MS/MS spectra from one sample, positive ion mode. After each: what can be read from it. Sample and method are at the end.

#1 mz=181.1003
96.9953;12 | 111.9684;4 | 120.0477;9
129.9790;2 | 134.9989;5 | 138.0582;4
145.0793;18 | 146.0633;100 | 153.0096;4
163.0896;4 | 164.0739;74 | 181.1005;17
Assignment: Likely formula C6H16N2O2S ([M+H]+, ion C6H17N2O2S+). Confidence 0.77. Retention time: 0.6 min.
Peak assignments: 181.1005 C6H17N2O2S+ precursor; 164.0739 C6H14NO2S+; 163.0896 C6H15N2OS+; 146.0633 C6H12NOS+; 145.0793 C6H13N2S+; 138.0582 C4H12NO2S+; 120.0477 C4H10NOS+

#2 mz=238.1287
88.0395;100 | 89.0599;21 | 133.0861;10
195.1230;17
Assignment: Ion formula C9H20NO6+; adduct and structure open. Confidence 1.00. Retention time: 2.2 min.
Peak assignments: 195.1230 C8H19O5+; 133.0861 C6H13O3+; 89.0599 C4H9O2+; 88.0395 C3H6NO2+

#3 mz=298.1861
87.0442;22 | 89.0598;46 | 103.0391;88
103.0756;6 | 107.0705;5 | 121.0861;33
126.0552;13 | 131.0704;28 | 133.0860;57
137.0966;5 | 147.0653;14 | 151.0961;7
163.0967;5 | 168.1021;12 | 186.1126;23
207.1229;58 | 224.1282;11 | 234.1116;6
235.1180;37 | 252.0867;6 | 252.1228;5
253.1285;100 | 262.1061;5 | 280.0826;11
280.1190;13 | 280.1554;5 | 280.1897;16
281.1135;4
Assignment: Ion formula C12H28NO7+; adduct and structure open. Confidence 0.96. Retention time: 2.5 min.
Peak assignments: 253.1285 C10H21O7+; 235.1180 C10H19O6+; 207.1229 C9H19O5+; 186.1126 C9H16NO3+; 168.1021 C9H14NO2+; 163.0967 C7H15O4+; 151.0961 C6H15O4+; 147.0653 C6H11O4+; 137.0966 C9H13O+; 133.0860 C6H13O3+; 131.0704 C6H11O3+; 121.0861 C5H13O3+; 107.0705 C4H11O3+; 103.0756 C5H11O2+; 103.0391 C4H7O3+; 89.0598 C4H9O2+; 87.0442 C4H7O2+

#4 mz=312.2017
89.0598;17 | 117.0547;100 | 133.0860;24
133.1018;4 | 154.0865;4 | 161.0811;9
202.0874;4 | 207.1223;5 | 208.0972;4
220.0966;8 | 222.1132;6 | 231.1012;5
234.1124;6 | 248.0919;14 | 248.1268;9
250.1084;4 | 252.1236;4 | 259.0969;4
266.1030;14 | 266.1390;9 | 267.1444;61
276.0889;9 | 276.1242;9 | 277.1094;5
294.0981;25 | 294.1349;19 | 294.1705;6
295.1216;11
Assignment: Likely formula C13H26O7 ([M+NH4]+, ion C13H30NO7+). Confidence 0.90. Retention time: 3.4 min.
Peak assignments: 267.1444 C11H23O7+; 207.1223 C9H19O5+; 161.0811 C7H13O4+; 133.1018 C10H13+; 133.0860 C6H13O3+; 117.0547 C5H9O3+; 89.0598 C4H9O2+

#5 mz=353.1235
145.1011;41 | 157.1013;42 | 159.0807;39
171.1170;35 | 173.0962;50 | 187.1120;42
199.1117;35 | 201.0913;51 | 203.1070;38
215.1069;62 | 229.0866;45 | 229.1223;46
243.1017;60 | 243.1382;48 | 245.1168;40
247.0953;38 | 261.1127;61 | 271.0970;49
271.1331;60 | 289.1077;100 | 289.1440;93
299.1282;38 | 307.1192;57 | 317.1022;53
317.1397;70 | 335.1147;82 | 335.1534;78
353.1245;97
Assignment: Ion formula C17H21O8+; adduct and structure open. Confidence 1.00. Retention time: 4.2 min.
Peak assignments: 353.1245 C17H21O8+ precursor; 317.1022 C17H17O6+; 289.1077 C16H17O5+; 271.0970 C16H15O4+; 261.1127 C15H17O4+; 245.1168 C15H17O3+; 243.1017 C15H15O3+; 229.1223 C15H17O2+; 229.0866 C14H13O3+; 215.1069 C14H15O2+; 203.1070 C13H15O2+; 201.0913 C13H13O2+; 199.1117 C14H15O+; 187.1120 C13H15O+; 173.0962 C12H13O+; 171.1170 C13H15+; 159.0807 C11H11O+; 157.1013 C12H13+; 145.1011 C11H13+

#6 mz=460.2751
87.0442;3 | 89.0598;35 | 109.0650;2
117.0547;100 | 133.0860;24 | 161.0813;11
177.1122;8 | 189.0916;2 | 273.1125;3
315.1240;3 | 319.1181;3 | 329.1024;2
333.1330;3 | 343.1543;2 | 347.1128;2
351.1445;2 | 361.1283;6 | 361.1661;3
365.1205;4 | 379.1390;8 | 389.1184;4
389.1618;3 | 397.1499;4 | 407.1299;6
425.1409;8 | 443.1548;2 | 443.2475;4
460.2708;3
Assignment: Likely formula C19H38O11 ([M+NH4]+, ion C19H42NO11+). Confidence 0.99. Retention time: 4.6 min.
Peak assignments: 460.2708 C19H42NO11+ precursor; 443.2475 C19H39O11+; 177.1122 C8H17O4+; 161.0813 C7H13O4+; 133.0860 C6H13O3+; 117.0547 C5H9O3+; 89.0598 C4H9O2+
Ranked candidates for C19H38O11 [M+NH4]+: 23% COC(=O)COCCOCCOCCOCCOCCOCCOCCOCCO; 7% O=C(O)CCOCCOCCOCCOCCOCCOCCOCCOCCO; 70% other

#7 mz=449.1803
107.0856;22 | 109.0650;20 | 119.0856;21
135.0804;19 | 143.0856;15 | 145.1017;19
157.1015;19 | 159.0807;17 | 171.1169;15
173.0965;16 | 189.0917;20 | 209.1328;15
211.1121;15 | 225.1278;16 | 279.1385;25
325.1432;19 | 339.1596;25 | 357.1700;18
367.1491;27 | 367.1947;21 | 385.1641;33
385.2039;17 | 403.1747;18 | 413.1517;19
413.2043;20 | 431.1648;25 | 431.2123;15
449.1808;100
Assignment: Ion formula C23H29O9+; adduct and structure open. Confidence 0.95. Retention time: 6.0 min.
Peak assignments: 449.1808 C23H29O9+ precursor; 403.1747 C22H27O7+; 385.1641 C22H25O6+; 357.1700 C21H25O5+; 339.1596 C21H23O4+; 325.1432 C20H21O4+; 279.1385 C19H19O2+; 225.1278 C16H17O+; 211.1121 C15H15O+; 209.1328 C16H17+; 189.0917 C12H13O2+; 173.0965 C12H13O+; 171.1169 C13H15+; 159.0807 C11H11O+; 157.1015 C12H13+; 145.1017 C11H13+; 143.0856 C11H11+; 135.0804 C9H11O+; 119.0856 C9H11+; 109.0650 C7H9O+; 107.0856 C8H11+

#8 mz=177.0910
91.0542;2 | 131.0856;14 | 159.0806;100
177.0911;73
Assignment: Ion formula C11H13O2+; adduct and structure open. Confidence 1.00. Retention time: 7.9 min.
Peak assignments: 177.0911 C11H13O2+ precursor; 159.0806 C11H11O+; 131.0856 C10H11+

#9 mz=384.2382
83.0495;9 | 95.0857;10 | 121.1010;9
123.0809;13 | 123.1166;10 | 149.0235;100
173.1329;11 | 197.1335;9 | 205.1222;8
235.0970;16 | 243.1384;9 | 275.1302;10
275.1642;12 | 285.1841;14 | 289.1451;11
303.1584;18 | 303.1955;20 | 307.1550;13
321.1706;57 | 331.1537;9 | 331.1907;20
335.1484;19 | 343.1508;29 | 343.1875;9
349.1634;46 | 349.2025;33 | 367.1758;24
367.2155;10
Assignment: Ion formula C20H34NO6+; adduct and structure open. Confidence 0.95. Retention time: 8.0 min.
Peak assignments: 331.1907 C20H27O4+; 321.1706 C18H25O5+; 307.1550 C17H23O5+; 303.1955 C19H27O3+; 303.1584 C18H23O4+; 285.1841 C19H25O2+; 275.1642 C17H23O3+; 205.1222 C13H17O2+; 197.1335 C15H17+; 173.1329 C13H17+; 149.0235 C8H5O3+; 123.1166 C9H15+; 123.0809 C8H11O+; 121.1010 C9H13+; 95.0857 C7H11+; 83.0495 C5H7O+

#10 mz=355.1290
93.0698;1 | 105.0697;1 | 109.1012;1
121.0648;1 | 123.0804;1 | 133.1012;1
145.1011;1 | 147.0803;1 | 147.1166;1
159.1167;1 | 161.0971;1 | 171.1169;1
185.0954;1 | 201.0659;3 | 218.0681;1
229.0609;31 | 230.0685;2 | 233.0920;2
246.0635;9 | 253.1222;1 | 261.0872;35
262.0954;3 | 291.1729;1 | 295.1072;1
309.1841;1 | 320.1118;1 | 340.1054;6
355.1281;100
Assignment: Likely formula C19H18N2O5 ([M+H]+, ion C19H19N2O5+). Confidence 0.86. Retention time: 8.9 min.
Peak assignments: 355.1281 C19H19N2O5+ precursor; 340.1054 C18H16N2O5+•; 261.0872 C13H13N2O4+; 246.0635 C12H10N2O4+•; 233.0920 C12H13N2O3+; 229.0609 C12H9N2O3+; 201.0659 C11H9N2O2+; 159.1167 C12H15+

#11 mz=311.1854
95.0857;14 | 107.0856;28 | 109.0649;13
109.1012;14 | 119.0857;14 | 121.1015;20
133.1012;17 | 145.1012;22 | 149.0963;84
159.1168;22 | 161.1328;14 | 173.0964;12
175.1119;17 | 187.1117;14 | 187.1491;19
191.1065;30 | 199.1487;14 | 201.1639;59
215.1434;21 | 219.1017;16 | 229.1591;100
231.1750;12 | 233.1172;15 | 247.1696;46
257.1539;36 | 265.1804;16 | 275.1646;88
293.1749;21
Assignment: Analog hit: 5,8-Dihydroxy-3,5,8-trimethyl-4a,5,6,7,7a,8,9,9a-octahydroazuleno[6,5-b]furan-2(4H)-one | CC1=C2CC3C(CCC3(C)O)C(C)(O)CC2OC1=O | [M+H]+ | delta +44.0262 | +C2H4O. Formula C17H26O5, [M+H]+. The link is tentative. Retention time: 9.1 min.
Peak assignments: 293.1749 C17H25O4+; 275.1646 C17H23O3+; 257.1539 C17H21O2+; 247.1696 C16H23O2+; 233.1172 C14H17O3+; 231.1750 C16H23O+; 229.1591 C16H21O+; 215.1434 C15H19O+; 191.1065 C12H15O2+; 187.1491 C14H19+; 175.1119 C12H15O+; 161.1328 C12H17+; 159.1168 C12H15+; 149.0963 C10H13O+; 145.1012 C11H13+; 133.1012 C10H13+; 121.1015 C9H13+; 119.0857 C9H11+; 107.0856 C8H11+; 95.0857 C7H11+

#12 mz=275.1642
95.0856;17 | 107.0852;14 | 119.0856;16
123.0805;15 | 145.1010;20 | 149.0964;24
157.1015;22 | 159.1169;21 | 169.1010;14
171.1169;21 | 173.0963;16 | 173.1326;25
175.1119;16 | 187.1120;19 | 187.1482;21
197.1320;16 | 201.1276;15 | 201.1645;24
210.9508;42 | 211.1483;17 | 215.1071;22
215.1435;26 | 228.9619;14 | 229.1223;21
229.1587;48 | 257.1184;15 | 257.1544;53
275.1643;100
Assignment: Ion formula C17H23O3+; adduct and structure open. Confidence 1.00. Possibly an in-source product of scan 11. Retention time: 9.1 min.
Peak assignments: 275.1643 C17H23O3+ precursor; 257.1544 C17H21O2+; 229.1587 C16H21O+; 229.1223 C15H17O2+; 215.1435 C15H19O+; 215.1071 C14H15O2+; 211.1483 C16H19+; 201.1645 C15H21+; 201.1276 C14H17O+; 197.1320 C15H17+; 187.1482 C14H19+; 187.1120 C13H15O+; 175.1119 C12H15O+; 173.1326 C13H17+; 173.0963 C12H13O+; 171.1169 C13H15+; 169.1010 C13H13+; 159.1169 C12H15+; 157.1015 C12H13+; 149.0964 C10H13O+; 145.1010 C11H13+; 123.0805 C8H11O+; 119.0856 C9H11+; 107.0852 C8H11+; 95.0856 C7H11+

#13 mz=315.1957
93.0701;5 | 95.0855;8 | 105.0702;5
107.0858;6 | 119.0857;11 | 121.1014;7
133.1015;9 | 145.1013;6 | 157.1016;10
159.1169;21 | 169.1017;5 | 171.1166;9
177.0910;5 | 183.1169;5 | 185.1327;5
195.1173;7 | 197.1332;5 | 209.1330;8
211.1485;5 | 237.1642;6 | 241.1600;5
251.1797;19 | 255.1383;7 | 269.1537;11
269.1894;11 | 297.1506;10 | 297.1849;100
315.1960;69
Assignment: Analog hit: 3,8,12,16-tetramethyl-7,18-dioxatricyclo[13.3.0.06,8]octadeca-2,11,15-trien-17-one | CC1=CCCC2(C)OC2CCC(C)=CC2OC(=O)C(C)=C2CC1 | [M+H]+ | delta -2.0157 | -H2. That gives C20H26O3 ([M+H]+). Treat the relationship as a lead only. Retention time: 9.2 min.
Peak assignments: 315.1960 C20H27O3+ precursor; 297.1849 C20H25O2+; 269.1894 C19H25O+; 251.1797 C19H23+; 211.1485 C16H19+; 209.1330 C16H17+; 197.1332 C15H17+; 195.1173 C15H15+; 185.1327 C14H17+; 183.1169 C14H15+; 177.0910 C11H13O2+; 171.1166 C13H15+; 169.1017 C13H13+; 159.1169 C12H15+; 157.1016 C12H13+; 145.1013 C11H13+; 133.1015 C10H13+; 121.1014 C9H13+; 119.0857 C9H11+; 107.0858 C8H11+; 105.0702 C8H9+; 95.0855 C7H11+; 93.0701 C7H9+

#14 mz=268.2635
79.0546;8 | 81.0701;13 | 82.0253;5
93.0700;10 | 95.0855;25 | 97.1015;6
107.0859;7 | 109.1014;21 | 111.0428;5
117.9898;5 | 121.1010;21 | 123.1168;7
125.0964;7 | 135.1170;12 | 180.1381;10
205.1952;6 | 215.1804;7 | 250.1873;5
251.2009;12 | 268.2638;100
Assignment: Ion formula C17H34NO+; adduct and structure open. Confidence 0.99. Retention time: 9.7 min.
Peak assignments: 268.2638 C17H34NO+ precursor; 205.1952 C15H25+; 135.1170 C10H15+; 125.0964 C8H13O+; 123.1168 C9H15+; 121.1010 C9H13+; 109.1014 C8H13+; 107.0859 C8H11+; 97.1015 C7H13+; 95.0855 C7H11+; 93.0700 C7H9+; 81.0701 C6H9+; 79.0546 C6H7+

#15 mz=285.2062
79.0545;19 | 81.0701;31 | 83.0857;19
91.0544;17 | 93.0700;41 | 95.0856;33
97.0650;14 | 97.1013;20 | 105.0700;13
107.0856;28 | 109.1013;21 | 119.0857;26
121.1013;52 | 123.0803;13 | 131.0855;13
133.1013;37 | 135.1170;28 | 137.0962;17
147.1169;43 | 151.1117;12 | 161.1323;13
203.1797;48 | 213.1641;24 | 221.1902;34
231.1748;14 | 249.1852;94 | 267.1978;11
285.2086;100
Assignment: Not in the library, but it fragments like 8-hydroxy-8-(3-octyloxiran-2-yl)octanoic acid (CCCCCCCCC1OC1C(O)CCCCCCC(=O)O) offset by -30.0470 = -C2H6. Formula C16H28O4, [M+H]+. The link is tentative. Retention time: 9.8 min.
Peak assignments: 285.2086 C16H29O4+ precursor; 249.1852 C16H25O2+; 231.1748 C16H23O+; 221.1902 C15H25O+; 213.1641 C16H21+; 203.1797 C15H23+; 151.1117 C10H15O+; 147.1169 C11H15+; 137.0962 C9H13O+; 135.1170 C10H15+; 131.0855 C10H11+; 123.0803 C8H11O+; 121.1013 C9H13+; 119.0857 C9H11+; 109.1013 C8H13+; 107.0856 C8H11+; 105.0700 C8H9+; 97.1013 C7H13+; 97.0650 C6H9O+; 95.0856 C7H11+; 93.0700 C7H9+; 91.0544 C7H7+; 83.0857 C6H11+; 81.0701 C6H9+; 79.0545 C6H7+

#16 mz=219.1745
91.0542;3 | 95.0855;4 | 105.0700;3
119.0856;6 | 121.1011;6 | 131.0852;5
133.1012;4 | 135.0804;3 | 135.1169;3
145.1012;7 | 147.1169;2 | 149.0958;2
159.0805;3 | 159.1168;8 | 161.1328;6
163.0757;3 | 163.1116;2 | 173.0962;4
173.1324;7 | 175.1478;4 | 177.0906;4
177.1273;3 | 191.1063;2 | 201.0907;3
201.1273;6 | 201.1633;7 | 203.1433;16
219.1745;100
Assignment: Ion formula C15H23O+; adduct and structure open. Confidence 1.00. Retention time: 9.8 min.
Peak assignments: 219.1745 C15H23O+ precursor; 203.1433 C14H19O+; 201.1633 C15H21+; 177.1273 C12H17O+; 175.1478 C13H19+; 173.1324 C13H17+; 163.1116 C11H15O+; 161.1328 C12H17+; 159.1168 C12H15+; 149.0958 C10H13O+; 147.1169 C11H15+; 145.1012 C11H13+; 135.1169 C10H15+; 135.0804 C9H11O+; 133.1012 C10H13+; 131.0852 C10H11+; 121.1011 C9H13+; 119.0856 C9H11+; 105.0700 C8H9+; 95.0855 C7H11+; 91.0542 C7H7+

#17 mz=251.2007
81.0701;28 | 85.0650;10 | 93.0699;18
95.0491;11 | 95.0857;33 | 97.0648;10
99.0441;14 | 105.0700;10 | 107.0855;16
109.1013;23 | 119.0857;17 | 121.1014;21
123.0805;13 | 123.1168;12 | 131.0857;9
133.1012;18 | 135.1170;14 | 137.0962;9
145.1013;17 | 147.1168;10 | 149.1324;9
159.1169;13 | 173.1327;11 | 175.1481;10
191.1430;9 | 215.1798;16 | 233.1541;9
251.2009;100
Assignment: Ion formula C16H27O2+; adduct and structure open. Confidence 1.00. Retention time: 9.9 min.
Peak assignments: 251.2009 C16H27O2+ precursor; 215.1798 C16H23+; 191.1430 C13H19O+; 175.1481 C13H19+; 173.1327 C13H17+; 149.1324 C11H17+; 147.1168 C11H15+; 137.0962 C9H13O+; 135.1170 C10H15+; 133.1012 C10H13+; 131.0857 C10H11+; 123.1168 C9H15+; 123.0805 C8H11O+; 121.1014 C9H13+; 119.0857 C9H11+; 109.1013 C8H13+; 107.0855 C8H11+; 105.0700 C8H9+; 99.0441 C5H7O2+; 97.0648 C6H9O+; 95.0857 C7H11+; 95.0491 C6H7O+; 93.0699 C7H9+; 85.0650 C5H9O+; 81.0701 C6H9+

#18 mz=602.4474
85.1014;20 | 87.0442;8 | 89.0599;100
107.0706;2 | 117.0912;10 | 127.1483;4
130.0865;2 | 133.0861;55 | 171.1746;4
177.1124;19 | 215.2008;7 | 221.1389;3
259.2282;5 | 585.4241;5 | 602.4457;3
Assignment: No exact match. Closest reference: Polidocanol, CCCCCCCCCCCCOCCOCCOCCOCCOCCOCCOCCOCCOCCO ([M+NH4]+ 600.4681), shifted by +1.9793 (+O -CH2). That gives C29H60O11 ([M+NH4]+). The link is tentative. Retention time: 10.0 min.
Peak assignments: 602.4457 C29H64NO11+ precursor; 221.1389 C10H21O5+; 215.2008 C13H27O2+; 177.1124 C8H17O4+; 171.1746 C11H23O+; 133.0861 C6H13O3+; 127.1483 C9H19+; 117.0912 C6H13O2+; 107.0706 C4H11O3+; 89.0599 C4H9O2+; 87.0442 C4H7O2+; 85.1014 C6H13+

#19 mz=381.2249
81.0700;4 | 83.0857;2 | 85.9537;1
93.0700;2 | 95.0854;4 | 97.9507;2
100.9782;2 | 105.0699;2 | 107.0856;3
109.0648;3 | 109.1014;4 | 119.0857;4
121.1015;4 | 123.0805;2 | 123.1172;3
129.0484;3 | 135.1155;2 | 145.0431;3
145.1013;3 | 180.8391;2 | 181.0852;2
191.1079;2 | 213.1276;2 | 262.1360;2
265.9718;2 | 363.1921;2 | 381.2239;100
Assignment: Likely formula C19H34O6 ([M+Na]+, ion C19H34NaO6+). Another ion of the same compound would help confirm this. Confidence 0.91. Retention time: 10.2 min.
Peak assignments: 381.2239 C19H34NaO6+ precursor; 181.0852 C10H13O3+; 145.1013 C11H13+; 123.1172 C9H15+; 123.0805 C8H11O+; 121.1015 C9H13+; 119.0857 C9H11+; 109.1014 C8H13+; 109.0648 C7H9O+; 107.0856 C8H11+; 105.0699 C8H9+; 95.0854 C7H11+; 93.0700 C7H9+; 83.0857 C6H11+; 81.0700 C6H9+

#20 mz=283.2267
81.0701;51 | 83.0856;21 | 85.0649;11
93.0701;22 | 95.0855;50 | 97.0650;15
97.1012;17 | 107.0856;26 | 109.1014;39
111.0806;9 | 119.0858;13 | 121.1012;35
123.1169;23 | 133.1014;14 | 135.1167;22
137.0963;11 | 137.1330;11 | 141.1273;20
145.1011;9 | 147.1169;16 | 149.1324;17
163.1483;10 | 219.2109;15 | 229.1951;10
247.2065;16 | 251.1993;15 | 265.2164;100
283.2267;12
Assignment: Ion formula C17H31O3+; adduct and structure open. Confidence 0.99. Retention time: 10.3 min.
Peak assignments: 283.2267 C17H31O3+ precursor; 265.2164 C17H29O2+; 247.2065 C17H27O+; 229.1951 C17H25+; 219.2109 C16H27+; 163.1483 C12H19+; 149.1324 C11H17+; 147.1169 C11H15+; 145.1011 C11H13+; 141.1273 C9H17O+; 137.1330 C10H17+; 137.0963 C9H13O+; 135.1167 C10H15+; 133.1014 C10H13+; 123.1169 C9H15+; 121.1012 C9H13+; 119.0858 C9H11+; 111.0806 C7H11O+; 109.1014 C8H13+; 107.0856 C8H11+; 97.1012 C7H13+; 97.0650 C6H9O+; 95.0855 C7H11+; 93.0701 C7H9+; 85.0649 C5H9O+; 83.0856 C6H11+; 81.0701 C6H9+

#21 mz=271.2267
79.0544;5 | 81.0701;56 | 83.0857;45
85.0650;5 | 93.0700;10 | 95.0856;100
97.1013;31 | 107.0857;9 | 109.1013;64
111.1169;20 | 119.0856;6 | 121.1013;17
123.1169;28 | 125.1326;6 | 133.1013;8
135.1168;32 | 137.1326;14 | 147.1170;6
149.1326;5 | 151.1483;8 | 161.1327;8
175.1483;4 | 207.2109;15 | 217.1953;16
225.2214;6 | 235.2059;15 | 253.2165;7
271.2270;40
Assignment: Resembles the [M+H]+ spectrum of 8-hydroxy-8-(3-octyloxiran-2-yl)octanoic acid (CCCCCCCCC1OC1C(O)CCCCCCC(=O)O, m/z 315.2530); the precursor differs by -C2H4O. That gives C16H30O3 ([M+H]+). The formula is firmer than the structure. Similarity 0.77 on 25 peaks. Retention time: 10.3 min.
Peak assignments: 271.2270 C16H31O3+ precursor; 235.2059 C16H27O+; 217.1953 C16H25+; 207.2109 C15H27+; 149.1326 C11H17+; 147.1170 C11H15+; 137.1326 C10H17+; 135.1168 C10H15+; 123.1169 C9H15+; 121.1013 C9H13+; 119.0856 C9H11+; 111.1169 C8H15+; 109.1013 C8H13+; 107.0857 C8H11+; 97.1013 C7H13+; 95.0856 C7H11+; 93.0700 C7H9+; 85.0650 C5H9O+; 83.0857 C6H11+; 81.0701 C6H9+; 79.0544 C6H7+

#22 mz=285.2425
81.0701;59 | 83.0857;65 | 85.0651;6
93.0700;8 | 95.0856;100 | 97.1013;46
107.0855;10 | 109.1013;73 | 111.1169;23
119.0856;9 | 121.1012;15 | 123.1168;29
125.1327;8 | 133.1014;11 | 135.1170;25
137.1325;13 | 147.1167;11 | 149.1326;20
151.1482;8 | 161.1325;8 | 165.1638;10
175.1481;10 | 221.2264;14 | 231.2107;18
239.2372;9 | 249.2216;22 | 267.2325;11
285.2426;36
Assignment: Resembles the [M+H]+ spectrum of 8-hydroxy-8-(3-octyloxiran-2-yl)octanoic acid (CCCCCCCCC1OC1C(O)CCCCCCC(=O)O, m/z 315.2530); the precursor differs by -CH2O. Formula C17H32O3, [M+H]+. The scaffold is a hypothesis. Retention time: 10.5 min.
Peak assignments: 285.2426 C17H33O3+ precursor; 249.2216 C17H29O+; 231.2107 C17H27+; 221.2264 C16H29+; 151.1482 C11H19+; 149.1326 C11H17+; 147.1167 C11H15+; 137.1325 C10H17+; 135.1170 C10H15+; 133.1014 C10H13+; 125.1327 C9H17+; 123.1168 C9H15+; 121.1012 C9H13+; 119.0856 C9H11+; 111.1169 C8H15+; 109.1013 C8H13+; 107.0855 C8H11+; 97.1013 C7H13+; 95.0856 C7H11+; 93.0700 C7H9+; 85.0651 C5H9O+; 83.0857 C6H11+; 81.0701 C6H9+

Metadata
Source given for the study: environmental samples
MS platform: Q Exactive
Study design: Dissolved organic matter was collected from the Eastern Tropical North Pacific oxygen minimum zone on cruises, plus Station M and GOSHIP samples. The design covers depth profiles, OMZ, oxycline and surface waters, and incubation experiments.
Extract: solid phase extraction (PPL), methanol
Material: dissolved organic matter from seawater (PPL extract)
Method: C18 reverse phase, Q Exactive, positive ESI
Study: Lab ETNP 2017 and 2018
